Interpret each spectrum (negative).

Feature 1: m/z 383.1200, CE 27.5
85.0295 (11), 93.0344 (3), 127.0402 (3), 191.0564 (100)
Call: The ion is C14H23O12-. Likely class: Organooxygen compounds.
Assigned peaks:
- 85.0295 = C4H5O2-
- 191.0564 = C7H11O6- loss of C7H12O6

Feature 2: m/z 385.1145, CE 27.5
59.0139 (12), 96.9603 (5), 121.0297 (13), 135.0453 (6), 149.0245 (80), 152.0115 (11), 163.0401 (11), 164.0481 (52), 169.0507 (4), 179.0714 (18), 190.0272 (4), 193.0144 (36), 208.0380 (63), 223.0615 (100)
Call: Ion C17H21O10-, likely [M-H]- of C17H22O10; structure open.
Assigned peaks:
- 59.0139 = C2H3O2-
- 121.0297 = C7H5O2-
- 135.0453 = C8H7O2-
- 149.0245 = C8H5O3-
- 152.0115 = C7H4O4-•
- 163.0401 = C9H7O3-
- 164.0481 = C9H8O3-•
- 169.0507 = C8H9O4-
- 179.0714 = C10H11O3-
- 193.0144 = C9H5O5- loss of C8H16O5
- 208.0380 = C10H8O5-•
- 223.0615 = C11H11O5- loss of C6H10O5
Possible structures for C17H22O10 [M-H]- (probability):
- Sinapic acid O-glucoside, COc1cc(C=CC(=O)O)cc(OC)c1OC1OC(CO)C(O)C(O)C1O, p=49%
- Sinapoylhexoside, COc1cc(C=CC(=O)OC2OC(CO)C(O)C(O)C2O)cc(OC)c1O, p=16%
- other, p=35%

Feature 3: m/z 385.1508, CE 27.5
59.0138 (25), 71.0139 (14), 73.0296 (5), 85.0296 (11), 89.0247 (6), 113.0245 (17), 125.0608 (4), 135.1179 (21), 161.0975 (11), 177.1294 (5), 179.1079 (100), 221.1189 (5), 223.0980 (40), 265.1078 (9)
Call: Ion C18H25O9-, likely [M-H]- of C18H26O9; structure open.
Assigned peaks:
- 59.0138 = C2H3O2-
- 71.0139 = C3H3O2-
- 73.0296 = C3H5O2-
- 85.0296 = C4H5O2-
- 89.0247 = C3H5O3-
- 113.0245 = C5H5O3-
- 125.0608 = C7H9O2-
- 135.1179 = C10H15-
- 161.0975 = C11H13O-
- 177.1294 = C12H17O-
- 179.1079 = C11H15O2-
- 221.1189 = C13H17O3- loss of C5H8O6
- 223.0980 = C12H15O4- loss of C6H10O5
- 265.1078 = C14H17O5- loss of C4H8O4

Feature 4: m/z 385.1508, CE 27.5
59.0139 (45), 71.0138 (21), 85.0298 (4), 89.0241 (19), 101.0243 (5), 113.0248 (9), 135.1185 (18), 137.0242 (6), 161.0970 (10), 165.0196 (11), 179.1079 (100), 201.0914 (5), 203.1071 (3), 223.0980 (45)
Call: Ion C18H25O9-, likely [M-H]- of C18H26O9; structure open.
Assigned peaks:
- 59.0139 = C2H3O2-
- 71.0138 = C3H3O2-
- 89.0241 = C3H5O3-
- 101.0243 = C4H5O3-
- 113.0248 = C5H5O3-
- 135.1185 = C10H15-
- 137.0242 = C7H5O3-
- 161.0970 = C11H13O-
- 165.0196 = C8H5O4-
- 179.1079 = C11H15O2-
- 223.0980 = C12H15O4- loss of C6H10O5

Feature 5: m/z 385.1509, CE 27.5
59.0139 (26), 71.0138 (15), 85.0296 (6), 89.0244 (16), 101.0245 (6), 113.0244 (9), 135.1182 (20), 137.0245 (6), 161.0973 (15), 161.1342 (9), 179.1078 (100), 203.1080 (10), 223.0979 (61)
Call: Ion C18H25O9-, likely [M-H]- of C18H26O9; structure open.
Assigned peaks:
- 59.0139 = C2H3O2-
- 71.0138 = C3H3O2-
- 85.0296 = C4H5O2-
- 89.0244 = C3H5O3-
- 101.0245 = C4H5O3-
- 113.0244 = C5H5O3-
- 135.1182 = C10H15-
- 137.0245 = C7H5O3-
- 161.0973 = C11H13O-
- 161.1342 = C12H17-
- 179.1078 = C11H15O2-
- 203.1080 = C13H15O2- loss of C5H10O7
- 223.0979 = C12H15O4- loss of C6H10O5

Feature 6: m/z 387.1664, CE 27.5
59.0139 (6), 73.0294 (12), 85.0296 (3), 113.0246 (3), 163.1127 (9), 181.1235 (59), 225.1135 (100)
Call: Ion C18H27O9-, likely [M-H]- of C18H28O9; structure open.
Assigned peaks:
- 59.0139 = C2H3O2-
- 73.0294 = C3H5O2-
- 163.1127 = C11H15O-
- 181.1235 = C11H17O2-
- 225.1135 = C12H17O4- loss of C6H10O5

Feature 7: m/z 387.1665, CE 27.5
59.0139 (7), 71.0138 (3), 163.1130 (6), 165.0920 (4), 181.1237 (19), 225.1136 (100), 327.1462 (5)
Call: Ion C18H27O9-, likely [M-H]- of C18H28O9; structure open.
Assigned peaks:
- 59.0139 = C2H3O2-
- 163.1130 = C11H15O-
- 181.1237 = C11H17O2-
- 225.1136 = C12H17O4- loss of C6H10O5
- 327.1462 = C16H23O7- loss of C2H4O2

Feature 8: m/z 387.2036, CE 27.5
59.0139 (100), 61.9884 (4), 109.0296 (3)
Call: The ion is C19H31O8-.
Assigned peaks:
- 59.0139 = C2H3O2-

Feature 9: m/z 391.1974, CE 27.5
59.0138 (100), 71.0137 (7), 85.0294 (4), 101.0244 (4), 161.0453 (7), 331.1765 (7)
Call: The ion is C18H31O9-. Likely class: Fatty Acyls.
Assigned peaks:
- 59.0138 = C2H3O2-
- 71.0137 = C3H3O2-
- 85.0294 = C4H5O2-
- 101.0244 = C4H5O3-
- 161.0453 = C6H9O5-
- 331.1765 = C16H27O7- loss of C2H4O2

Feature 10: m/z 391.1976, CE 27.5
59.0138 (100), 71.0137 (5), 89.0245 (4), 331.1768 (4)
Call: The ion is C18H31O9-. Likely class: Fatty Acyls.
Assigned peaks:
- 59.0138 = C2H3O2-
- 71.0137 = C3H3O2-
- 89.0245 = C3H5O3-

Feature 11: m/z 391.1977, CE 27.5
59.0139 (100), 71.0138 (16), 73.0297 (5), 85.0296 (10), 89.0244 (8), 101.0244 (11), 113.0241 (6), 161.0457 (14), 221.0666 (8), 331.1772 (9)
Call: The ion is C18H31O9-. Likely class: Fatty Acyls.
Assigned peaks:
- 59.0139 = C2H3O2-
- 71.0138 = C3H3O2-
- 73.0297 = C3H5O2-
- 85.0296 = C4H5O2-
- 89.0244 = C3H5O3-
- 101.0244 = C4H5O3-
- 113.0241 = C5H5O3-
- 161.0457 = C6H9O5-
- 221.0666 = C8H13O7- loss of C10H18O2
- 331.1772 = C16H27O7- loss of C2H4O2

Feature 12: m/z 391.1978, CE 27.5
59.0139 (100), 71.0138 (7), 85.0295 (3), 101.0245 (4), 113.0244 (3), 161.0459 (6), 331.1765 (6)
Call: The ion is C18H31O9-. Likely class: Fatty Acyls.
Assigned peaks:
- 59.0139 = C2H3O2-
- 71.0138 = C3H3O2-
- 101.0245 = C4H5O3-
- 161.0459 = C6H9O5-
- 331.1765 = C16H27O7- loss of C2H4O2

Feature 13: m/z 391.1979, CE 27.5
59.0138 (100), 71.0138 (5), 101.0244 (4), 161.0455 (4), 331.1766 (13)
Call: The ion is C18H31O9-. Likely class: Fatty Acyls.
Assigned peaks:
- 59.0138 = C2H3O2-
- 71.0138 = C3H3O2-
- 101.0244 = C4H5O3-
- 161.0455 = C6H9O5-
- 331.1766 = C16H27O7- loss of C2H4O2

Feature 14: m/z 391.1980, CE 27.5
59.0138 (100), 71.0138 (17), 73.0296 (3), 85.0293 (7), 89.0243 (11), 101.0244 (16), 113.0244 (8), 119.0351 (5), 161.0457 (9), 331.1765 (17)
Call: The ion is C18H31O9-. Likely class: Fatty Acyls.
Assigned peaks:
- 59.0138 = C2H3O2-
- 71.0138 = C3H3O2-
- 85.0293 = C4H5O2-
- 89.0243 = C3H5O3-
- 101.0244 = C4H5O3-
- 113.0244 = C5H5O3-
- 119.0351 = C4H7O4-
- 161.0457 = C6H9O5-
- 331.1765 = C16H27O7- loss of C2H4O2

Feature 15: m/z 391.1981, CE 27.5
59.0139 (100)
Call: The ion is C18H31O9-. Likely class: Fatty Acyls.
Assigned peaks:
- 59.0139 = C2H3O2-

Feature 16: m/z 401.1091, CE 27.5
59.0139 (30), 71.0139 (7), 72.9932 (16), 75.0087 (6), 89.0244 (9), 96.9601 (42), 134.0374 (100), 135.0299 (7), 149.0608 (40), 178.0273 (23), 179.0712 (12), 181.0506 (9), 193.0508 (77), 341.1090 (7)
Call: The ion is C17H21O11-.
Assigned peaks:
- 59.0139 = C2H3O2-
- 71.0139 = C3H3O2-
- 72.9932 = C2HO3-
- 75.0087 = C2H3O3-
- 89.0244 = C3H5O3-
- 134.0374 = C8H6O2-•
- 135.0299 = C4H7O5-
- 149.0608 = C9H9O2-
- 178.0273 = C9H6O4-•
- 179.0712 = C10H11O3-
- 181.0506 = C9H9O4-
- 193.0508 = C10H9O4-

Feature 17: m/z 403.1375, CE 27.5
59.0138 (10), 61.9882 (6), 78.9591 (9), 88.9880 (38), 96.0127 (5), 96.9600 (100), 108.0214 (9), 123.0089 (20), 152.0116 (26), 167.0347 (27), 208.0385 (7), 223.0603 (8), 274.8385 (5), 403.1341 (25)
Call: Unassigned.

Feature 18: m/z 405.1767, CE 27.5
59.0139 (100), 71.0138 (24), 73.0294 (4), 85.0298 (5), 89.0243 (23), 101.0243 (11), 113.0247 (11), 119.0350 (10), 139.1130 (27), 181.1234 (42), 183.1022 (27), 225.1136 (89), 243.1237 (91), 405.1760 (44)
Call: The ion is C18H29O10-. Likely class: Fatty Acyls.
Assigned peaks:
- 59.0139 = C2H3O2-
- 71.0138 = C3H3O2-
- 85.0298 = C4H5O2-
- 89.0243 = C3H5O3-
- 101.0243 = C4H5O3-
- 113.0247 = C5H5O3-
- 119.0350 = C4H7O4-
- 139.1130 = C9H15O-
- 181.1234 = C11H17O2-
- 183.1022 = C10H15O3-
- 225.1136 = C12H17O4- loss of C6H12O6
- 243.1237 = C12H19O5- loss of C6H10O5
- 405.1760 = C18H29O10- precursor

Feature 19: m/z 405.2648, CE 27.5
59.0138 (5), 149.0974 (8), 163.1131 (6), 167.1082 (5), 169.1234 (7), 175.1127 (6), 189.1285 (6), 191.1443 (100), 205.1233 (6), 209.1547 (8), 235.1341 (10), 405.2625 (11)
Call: Ion C24H37O5-, likely [M-H]- of C24H38O5; structure open.
Assigned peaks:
- 59.0138 = C2H3O2-
- 149.0974 = C10H13O-
- 163.1131 = C11H15O-
- 167.1082 = C10H15O2-
- 169.1234 = C10H17O2-
- 175.1127 = C12H15O-
- 189.1285 = C13H17O-
- 191.1443 = C13H19O-
- 205.1233 = C13H17O2-
- 209.1547 = C13H21O2- loss of C11H16O3
- 235.1341 = C14H19O3- loss of C10H18O2
- 405.2625 = C24H37O5- precursor

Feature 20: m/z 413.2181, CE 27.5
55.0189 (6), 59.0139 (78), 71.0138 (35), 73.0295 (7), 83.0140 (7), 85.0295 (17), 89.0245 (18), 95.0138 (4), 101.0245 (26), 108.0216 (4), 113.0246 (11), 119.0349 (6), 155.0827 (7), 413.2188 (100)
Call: The ion is C21H33O8-. Likely class: Prenol lipids.
Assigned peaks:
- 55.0189 = C3H3O-
- 59.0139 = C2H3O2-
- 71.0138 = C3H3O2-
- 73.0295 = C3H5O2-
- 83.0140 = C4H3O2-
- 85.0295 = C4H5O2-
- 89.0245 = C3H5O3-
- 95.0138 = C5H3O2-
- 101.0245 = C4H5O3-
- 113.0246 = C5H5O3-
- 119.0349 = C4H7O4-
- 413.2188 = C21H33O8- precursor

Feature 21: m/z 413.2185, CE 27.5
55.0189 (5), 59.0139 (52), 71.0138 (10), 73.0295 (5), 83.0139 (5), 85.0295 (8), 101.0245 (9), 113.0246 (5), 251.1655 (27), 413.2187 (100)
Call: Ion C21H33O8-, likely [M-H]- of C21H34O8; structure open.
Assigned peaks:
- 55.0189 = C3H3O-
- 59.0139 = C2H3O2-
- 71.0138 = C3H3O2-
- 73.0295 = C3H5O2-
- 83.0139 = C4H3O2-
- 85.0295 = C4H5O2-
- 101.0245 = C4H5O3-
- 113.0246 = C5H5O3-
- 251.1655 = C15H23O3- loss of C6H10O5
- 413.2187 = C21H33O8- precursor
Possible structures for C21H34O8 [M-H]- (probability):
- CC(=O)OC1C(OC(C)CCC2C(C)=CC(=O)CC2(C)C)OC(CO)C(O)C1O (in silico), p=10%
- other, p=90%

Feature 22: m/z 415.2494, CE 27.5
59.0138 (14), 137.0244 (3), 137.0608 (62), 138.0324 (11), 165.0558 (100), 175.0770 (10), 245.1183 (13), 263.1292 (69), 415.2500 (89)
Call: Ion C25H35O5-, likely [M-H]- of C25H36O5; structure open.
Assigned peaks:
- 59.0138 = C2H3O2-
- 137.0608 = C8H9O2-
- 138.0324 = C7H6O3-•
- 165.0558 = C9H9O3-
- 175.0770 = C11H11O2-
- 245.1183 = C15H17O3- loss of C10H18O2
- 263.1292 = C15H19O4- loss of C10H16O
- 415.2500 = C25H35O5- precursor

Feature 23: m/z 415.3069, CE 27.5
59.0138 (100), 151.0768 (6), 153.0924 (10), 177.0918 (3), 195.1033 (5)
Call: Ion formula probably C23H43O6-.
Assigned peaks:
- 59.0138 = C2H3O2-
- 151.0768 = C9H11O2-
- 153.0924 = C9H13O2-
- 195.1033 = C11H15O3-

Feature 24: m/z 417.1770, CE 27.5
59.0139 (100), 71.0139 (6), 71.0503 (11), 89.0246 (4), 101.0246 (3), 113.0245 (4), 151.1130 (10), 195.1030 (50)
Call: The ion is C19H29O10-.
Assigned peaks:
- 59.0139 = C2H3O2-
- 71.0139 = C3H3O2-
- 71.0503 = C4H7O-
- 151.1130 = C10H15O-
- 195.1030 = C11H15O3-

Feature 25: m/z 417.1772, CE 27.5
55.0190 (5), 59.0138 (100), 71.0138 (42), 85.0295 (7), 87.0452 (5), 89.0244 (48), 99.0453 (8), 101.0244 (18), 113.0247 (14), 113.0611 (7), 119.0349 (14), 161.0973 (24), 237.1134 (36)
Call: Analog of 12:4+3O fatty acyl hexoside (O=C(O)CC1CCC(=O)C1CC=CCCOC1OC(CO)C(O)C(O)C1O); mass difference +30.0106, +CH2O. 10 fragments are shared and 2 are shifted. That gives C19H30O10 ([M-H]-). The link is tentative. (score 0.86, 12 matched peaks).
Assigned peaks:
- 55.0190 = C3H3O-
- 59.0138 = C2H3O2-
- 71.0138 = C3H3O2-
- 85.0295 = C4H5O2-
- 87.0452 = C4H7O2-
- 89.0244 = C3H5O3-
- 101.0244 = C4H5O3-
- 113.0247 = C5H5O3-
- 119.0349 = C4H7O4-
- 237.1134 = C13H17O4- loss of C6H12O6

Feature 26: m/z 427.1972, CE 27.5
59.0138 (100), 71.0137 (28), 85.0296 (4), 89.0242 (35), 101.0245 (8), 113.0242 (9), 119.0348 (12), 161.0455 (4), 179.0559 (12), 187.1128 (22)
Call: The ion is C21H31O9-.
Assigned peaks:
- 59.0138 = C2H3O2-
- 71.0137 = C3H3O2-
- 85.0296 = C4H5O2-
- 89.0242 = C3H5O3-
- 101.0245 = C4H5O3-
- 113.0242 = C5H5O3-
- 119.0348 = C4H7O4-
- 161.0455 = C6H9O5-
- 179.0559 = C6H11O6-
- 187.1128 = C13H15O-

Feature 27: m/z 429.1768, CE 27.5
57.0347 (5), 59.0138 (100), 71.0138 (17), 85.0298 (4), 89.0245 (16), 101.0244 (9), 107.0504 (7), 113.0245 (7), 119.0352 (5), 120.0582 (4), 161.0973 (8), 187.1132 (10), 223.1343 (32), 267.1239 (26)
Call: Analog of 12:4+3O fatty acyl hexoside (O=C(O)CC1CCC(=O)C1CC=CCCOC1OC(CO)C(O)C(O)C1O); mass difference +42.0106, +C2H2O. 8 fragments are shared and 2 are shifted. Formula C20H30O10, [M-H]-. Treat the relationship as a lead only. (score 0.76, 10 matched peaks).
Assigned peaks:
- 57.0347 = C3H5O-
- 59.0138 = C2H3O2-
- 71.0138 = C3H3O2-
- 85.0298 = C4H5O2-
- 89.0245 = C3H5O3-
- 101.0244 = C4H5O3-
- 113.0245 = C5H5O3-
- 119.0352 = C4H7O4-

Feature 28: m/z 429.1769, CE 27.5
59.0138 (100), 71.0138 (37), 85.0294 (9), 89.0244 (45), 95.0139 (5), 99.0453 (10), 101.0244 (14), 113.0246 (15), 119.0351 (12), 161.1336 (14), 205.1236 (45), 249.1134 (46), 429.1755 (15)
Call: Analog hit: 12:4+3O fatty acyl hexoside | O=C(O)CC1CCC(=O)C1CC=CCCOC1OC(CO)C(O)C(O)C1O | [M-H]- | delta +42.0106 | +C2H2O. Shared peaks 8, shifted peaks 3. Likely C20H30O10, observed as [M-H]-. Suggests an acetyl group added. The scaffold is a hypothesis. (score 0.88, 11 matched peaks).
Assigned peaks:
- 59.0138 = C2H3O2-
- 71.0138 = C3H3O2-
- 85.0294 = C4H5O2-
- 89.0244 = C3H5O3-
- 95.0139 = C5H3O2-
- 99.0453 = C5H7O2-
- 101.0244 = C4H5O3-
- 113.0246 = C5H5O3-
- 119.0351 = C4H7O4-
- 205.1236 = C13H17O2-
- 249.1134 = C14H17O4- loss of C6H12O6
- 429.1755 = C20H29O10- precursor

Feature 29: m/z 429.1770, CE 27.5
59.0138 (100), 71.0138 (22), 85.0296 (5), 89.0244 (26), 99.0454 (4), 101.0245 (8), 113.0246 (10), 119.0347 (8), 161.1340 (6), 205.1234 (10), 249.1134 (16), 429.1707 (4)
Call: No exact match. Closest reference: 12:4+3O fatty acyl hexoside, O=C(O)CC1CCC(=O)C1CC=CCCOC1OC(CO)C(O)C(O)C1O ([M-H]- 387.1661), shifted by +42.0106 (+C2H2O). 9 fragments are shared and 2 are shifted. So [M-H]- of C20H30O10. Most simply an acetyl group added, position undetermined. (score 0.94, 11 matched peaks).
Assigned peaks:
- 59.0138 = C2H3O2-
- 71.0138 = C3H3O2-
- 85.0296 = C4H5O2-
- 89.0244 = C3H5O3-
- 99.0454 = C5H7O2-
- 101.0245 = C4H5O3-
- 113.0246 = C5H5O3-
- 119.0347 = C4H7O4-
- 205.1234 = C13H17O2-
- 249.1134 = C14H17O4- loss of C6H12O6

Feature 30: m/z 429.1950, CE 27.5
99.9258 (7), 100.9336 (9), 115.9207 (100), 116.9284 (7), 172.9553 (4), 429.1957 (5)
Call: No annotation.

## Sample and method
Species named by the depositors: Illicium henryi
Instrument: Q Exactive
Study: Reference metabolome of Illicium henryi, several tissues, redundant spectra removed
